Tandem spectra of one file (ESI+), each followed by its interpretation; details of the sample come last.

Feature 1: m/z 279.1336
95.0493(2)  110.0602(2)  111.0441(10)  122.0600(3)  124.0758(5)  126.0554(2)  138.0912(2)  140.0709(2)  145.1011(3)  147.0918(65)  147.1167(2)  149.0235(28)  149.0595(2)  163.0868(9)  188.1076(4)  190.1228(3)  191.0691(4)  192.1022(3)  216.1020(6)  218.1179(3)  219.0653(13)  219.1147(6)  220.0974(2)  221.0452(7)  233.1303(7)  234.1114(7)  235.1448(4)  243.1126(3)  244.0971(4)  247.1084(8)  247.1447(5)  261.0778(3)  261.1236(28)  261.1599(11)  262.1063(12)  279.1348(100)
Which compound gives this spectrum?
C14H19N2O4+; most likely C14H18N2O4 as [M+H]+. No structure assigned. (p = 0.77). RT = 167 s.
Peaks:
111.0441 C6H7O2+
122.0600 C7H8NO+
124.0758 C7H10NO+
145.1011 C11H13+
147.0918 C9H11N2+
149.0235 C8H5O3+
163.0868 C9H11N2O+
188.1076 C12H14NO+
190.1228 C12H16NO+
192.1022 C11H14NO2+
216.1020 C13H14NO2+
218.1179 C13H16NO2+
219.0653 C12H11O4+
235.1448 C13H19N2O2+
244.0971 C14H14NO3+
247.1084 C13H15N2O3+
261.1236 C14H17N2O3+
279.1348 C14H19N2O4+ (precursor)

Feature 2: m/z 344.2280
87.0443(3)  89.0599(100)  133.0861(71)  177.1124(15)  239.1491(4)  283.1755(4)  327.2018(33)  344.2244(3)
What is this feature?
Best structure, with high confidence: heptaethylene glycol, OCCOCCOCCOCCOCCOCCOCCO (C14H30O8, [M+NH4]+). Class: Organooxygen compounds. (p = 0.96). RT = 169 s.
Candidates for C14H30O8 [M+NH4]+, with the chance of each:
heptaethylene glycol, OCCOCCOCCOCCOCCOCCOCCO, p=0.96
none of these, p=0.04
Peaks:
89.0599 C4H9O2+ (*CCOCCO)
133.0861 C6H13O3+ (*CCOCCOCCO)
177.1124 C8H17O4+ (*CCOCCOCCOCCO)
283.1755 C12H27O7+ (*OCCOCCOCCOCCOCCOCCO)
327.2018 C14H31O8+
344.2244 C14H34NO8+ (precursor)

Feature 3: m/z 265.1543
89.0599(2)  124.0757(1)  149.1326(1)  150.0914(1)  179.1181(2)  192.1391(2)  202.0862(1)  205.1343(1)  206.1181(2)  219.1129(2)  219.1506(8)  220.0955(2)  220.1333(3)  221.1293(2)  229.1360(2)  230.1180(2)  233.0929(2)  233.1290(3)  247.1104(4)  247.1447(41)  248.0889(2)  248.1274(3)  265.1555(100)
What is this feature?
The ion is C14H21N2O3+. (p = 1.00). RT = 170 s.
Peaks:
179.1181 C10H15N2O+
192.1391 C12H18NO+
219.1129 C12H15N2O2+
220.1333 C13H18NO2+
233.1290 C13H17N2O2+
247.1447 C14H19N2O2+
265.1555 C14H21N2O3+ (precursor)

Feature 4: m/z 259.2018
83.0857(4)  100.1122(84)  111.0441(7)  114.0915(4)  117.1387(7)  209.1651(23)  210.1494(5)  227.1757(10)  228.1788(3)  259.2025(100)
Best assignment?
C13H27N2O3+; most likely C13H26N2O3 as [M+H]+. No structure assigned. Class: Fatty Acyls. (p = 0.99). RT = 173 s.
Candidates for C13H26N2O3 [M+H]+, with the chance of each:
methyl 6-(6-aminohexylamino)-6-oxohexanoate, COC(=O)CCCCC(=O)NCCCCCCN, p=0.45
7-(6-aminohexylamino)-7-oxoheptanoic acid, NCCCCCCNC(=O)CCCCCC(=O)O, p=0.18
none of these, p=0.37
Peaks:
83.0857 C6H11+
100.1122 C6H14N+
111.0441 C6H7O2+
114.0915 C6H12NO+
117.1387 C6H17N2+
209.1651 C12H21N2O+
210.1494 C12H20NO2+
227.1757 C12H23N2O2+
259.2025 C13H27N2O3+ (precursor)

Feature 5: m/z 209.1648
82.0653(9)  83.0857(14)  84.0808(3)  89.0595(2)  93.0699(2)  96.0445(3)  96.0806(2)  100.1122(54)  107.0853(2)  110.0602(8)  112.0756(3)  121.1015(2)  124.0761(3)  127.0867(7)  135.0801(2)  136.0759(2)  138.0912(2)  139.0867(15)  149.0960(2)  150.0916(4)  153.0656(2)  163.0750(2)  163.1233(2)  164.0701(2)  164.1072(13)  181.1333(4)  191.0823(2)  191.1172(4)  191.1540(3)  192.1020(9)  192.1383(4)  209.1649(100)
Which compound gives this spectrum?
The ion is C12H21N2O+. May be an in-source fragment. (p = 0.96). RT = 173 s.
Peaks:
82.0653 C5H8N+
83.0857 C6H11+
84.0808 C5H10N+
96.0445 C5H6NO+
100.1122 C6H14N+
110.0602 C6H8NO+
112.0756 C6H10NO+
121.1015 C9H13+
124.0761 C7H10NO+
127.0867 C6H11N2O+
136.0759 C8H10NO+
139.0867 C7H11N2O+
150.0916 C9H12NO+
164.1072 C10H14NO+
181.1333 C10H17N2O+
191.1540 C12H19N2+
192.1383 C12H18NO+
209.1649 C12H21N2O+ (precursor)

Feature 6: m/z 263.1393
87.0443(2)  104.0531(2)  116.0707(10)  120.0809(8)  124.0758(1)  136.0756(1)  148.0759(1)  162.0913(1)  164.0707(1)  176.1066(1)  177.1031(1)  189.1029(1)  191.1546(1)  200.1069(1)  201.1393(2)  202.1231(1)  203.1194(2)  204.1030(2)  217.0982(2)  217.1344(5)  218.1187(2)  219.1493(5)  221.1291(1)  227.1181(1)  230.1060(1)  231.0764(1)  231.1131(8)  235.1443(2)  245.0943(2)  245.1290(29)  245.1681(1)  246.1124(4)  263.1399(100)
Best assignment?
The ion is C14H19N2O3+. (p = 1.00). RT = 175 s.
Peaks:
87.0443 C4H7O2+
116.0707 C5H10NO2+
120.0809 C8H10N+
176.1066 C11H14NO+
189.1029 C11H13N2O+
191.1546 C12H19N2+
200.1069 C13H14NO+
201.1393 C13H17N2+
204.1030 C12H14NO2+
217.0982 C12H13N2O2+
217.1344 C13H17N2O+
218.1187 C13H16NO2+
219.1493 C13H19N2O+
231.1131 C13H15N2O2+
235.1443 C13H19N2O2+
245.1290 C14H17N2O2+
246.1124 C14H16NO3+
263.1399 C14H19N2O3+ (precursor)

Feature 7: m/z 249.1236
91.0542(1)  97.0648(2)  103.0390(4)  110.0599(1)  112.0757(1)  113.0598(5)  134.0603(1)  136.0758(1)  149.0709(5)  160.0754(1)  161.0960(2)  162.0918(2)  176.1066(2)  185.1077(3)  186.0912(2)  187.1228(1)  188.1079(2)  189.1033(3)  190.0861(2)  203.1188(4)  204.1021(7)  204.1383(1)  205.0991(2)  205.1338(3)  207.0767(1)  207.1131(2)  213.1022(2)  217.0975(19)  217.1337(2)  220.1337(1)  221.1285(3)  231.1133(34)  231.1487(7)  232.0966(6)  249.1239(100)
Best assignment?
The ion is C13H17N2O3+. (p = 1.00). RT = 175 s.
Peaks:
97.0648 C6H9O+
103.0390 C4H7O3+
113.0598 C6H9O2+
149.0709 C8H9N2O+
161.0960 C11H13O+
162.0918 C10H12NO+
176.1066 C11H14NO+
185.1077 C12H13N2+
186.0912 C12H12NO+
188.1079 C12H14NO+
189.1033 C11H13N2O+
190.0861 C11H12NO2+
203.1188 C12H15N2O+
204.1021 C12H14NO2+
205.1338 C12H17N2O+
207.1131 C11H15N2O2+
213.1022 C13H13N2O+
217.0975 C12H13N2O2+
221.1285 C12H17N2O2+
231.1133 C13H15N2O2+
232.0966 C13H14NO3+
249.1239 C13H17N2O3+ (precursor)

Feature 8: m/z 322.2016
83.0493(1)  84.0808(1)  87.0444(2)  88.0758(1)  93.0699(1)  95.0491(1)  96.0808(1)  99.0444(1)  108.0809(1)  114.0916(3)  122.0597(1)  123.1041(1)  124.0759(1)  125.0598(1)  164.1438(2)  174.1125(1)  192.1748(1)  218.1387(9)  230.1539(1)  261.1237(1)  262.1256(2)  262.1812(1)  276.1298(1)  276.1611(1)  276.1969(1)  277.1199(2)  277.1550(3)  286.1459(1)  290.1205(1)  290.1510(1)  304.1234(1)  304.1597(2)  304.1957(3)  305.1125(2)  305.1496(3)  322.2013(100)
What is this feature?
The ion is C18H28NO4+. (p = 0.97). RT = 177 s.
Peaks:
83.0493 C5H7O+
84.0808 C5H10N+
87.0444 C4H7O2+
88.0758 C4H10NO+
93.0699 C7H9+
95.0491 C6H7O+
96.0808 C6H10N+
99.0444 C5H7O2+
108.0809 C7H10N+
114.0916 C6H12NO+
122.0597 C7H8NO+
124.0759 C7H10NO+
125.0598 C7H9O2+
164.1438 C11H18N+
174.1125 C8H16NO3+
192.1748 C13H22N+
218.1387 C10H20NO4+
230.1539 C15H20NO+
262.1812 C16H24NO2+
276.1969 C17H26NO2+
322.2013 C18H28NO4+ (precursor)

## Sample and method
Source given for the study: Ocean Environmental Samples
Acquired on: Q Exactive
Sample: method: Q Exactive
Data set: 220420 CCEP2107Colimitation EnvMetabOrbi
